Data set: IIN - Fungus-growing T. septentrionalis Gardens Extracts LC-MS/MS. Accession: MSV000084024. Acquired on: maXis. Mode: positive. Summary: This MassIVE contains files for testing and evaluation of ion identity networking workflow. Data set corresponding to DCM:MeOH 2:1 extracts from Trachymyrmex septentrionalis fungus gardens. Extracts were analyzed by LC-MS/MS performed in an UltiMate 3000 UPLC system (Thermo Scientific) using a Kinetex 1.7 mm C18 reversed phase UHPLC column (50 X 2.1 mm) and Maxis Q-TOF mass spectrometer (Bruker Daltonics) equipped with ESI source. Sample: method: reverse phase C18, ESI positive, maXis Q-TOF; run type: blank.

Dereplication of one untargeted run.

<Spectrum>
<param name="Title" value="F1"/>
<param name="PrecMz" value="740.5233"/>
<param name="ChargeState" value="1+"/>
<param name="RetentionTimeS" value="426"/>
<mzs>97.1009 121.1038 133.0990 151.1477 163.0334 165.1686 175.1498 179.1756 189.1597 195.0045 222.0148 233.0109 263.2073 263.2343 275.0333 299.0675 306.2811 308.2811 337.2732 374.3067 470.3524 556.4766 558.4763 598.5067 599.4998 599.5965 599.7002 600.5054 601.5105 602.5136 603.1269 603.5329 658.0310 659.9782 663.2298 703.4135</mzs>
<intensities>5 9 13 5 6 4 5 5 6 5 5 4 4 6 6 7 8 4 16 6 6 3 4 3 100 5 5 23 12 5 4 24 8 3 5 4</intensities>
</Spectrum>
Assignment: phosphatidylethanolamine; PE 36:4; C41H74NO8P; [M+H]+.
Fragment ions: 97.1009 C7H13+; 151.1477 C11H19+; 195.0045 C5H8O6P+; 222.0148 C6H9NO6P+; 306.2811 C20H36NO+; 337.2732 C21H37O3+; 374.3067 C24H40NO2+; 599.4998 C39H67O4+; 603.5329 C39H71O4+

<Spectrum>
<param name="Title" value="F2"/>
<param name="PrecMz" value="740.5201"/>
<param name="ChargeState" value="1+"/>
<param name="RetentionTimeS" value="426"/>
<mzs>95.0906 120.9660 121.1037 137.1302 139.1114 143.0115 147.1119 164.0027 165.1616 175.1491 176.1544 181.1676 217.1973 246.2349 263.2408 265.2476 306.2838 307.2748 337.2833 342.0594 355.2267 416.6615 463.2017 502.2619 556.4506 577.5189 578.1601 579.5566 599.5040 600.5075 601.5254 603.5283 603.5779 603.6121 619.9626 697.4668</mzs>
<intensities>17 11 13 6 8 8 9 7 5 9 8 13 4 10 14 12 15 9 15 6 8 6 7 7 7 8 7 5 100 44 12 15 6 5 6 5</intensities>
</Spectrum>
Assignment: PE 36:4, C41H74NO8P, [M+H]+; phosphatidylethanolamine by its class-specific fragments.
Fragment ions: 139.1114 C9H15O+; 175.1491 C13H19+; 577.5189 C37H69O4+; 599.5040 C39H67O4+

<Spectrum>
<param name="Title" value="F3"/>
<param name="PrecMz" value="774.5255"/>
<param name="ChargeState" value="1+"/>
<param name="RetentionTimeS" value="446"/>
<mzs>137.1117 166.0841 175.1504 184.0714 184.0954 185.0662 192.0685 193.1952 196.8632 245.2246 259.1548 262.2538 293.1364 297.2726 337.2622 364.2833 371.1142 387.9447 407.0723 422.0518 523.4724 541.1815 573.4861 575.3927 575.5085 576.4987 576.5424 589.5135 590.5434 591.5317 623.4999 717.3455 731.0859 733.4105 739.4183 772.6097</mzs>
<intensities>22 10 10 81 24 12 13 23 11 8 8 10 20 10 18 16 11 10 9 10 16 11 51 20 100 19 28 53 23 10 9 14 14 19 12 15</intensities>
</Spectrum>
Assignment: Lipid: PS 35:2 (C41H76NO10P, [M+H]+).
Fragment ions: 184.0954 C9H14NO3+; 185.0662 C5H13O7+; 193.1952 C14H25+; 245.2246 C18H29+; 259.1548 C13H23O5+; 262.2538 C18H32N+; 293.1364 C16H21O5+; 364.2833 C22H38NO3+; 523.4724 C33H63O4+; 573.4861 C37H65O4+; 575.3927 C27H60O10P+; 576.4987 C36H66NO4+; 591.5317 C38H71O4+; 623.4999 C34H72O7P+
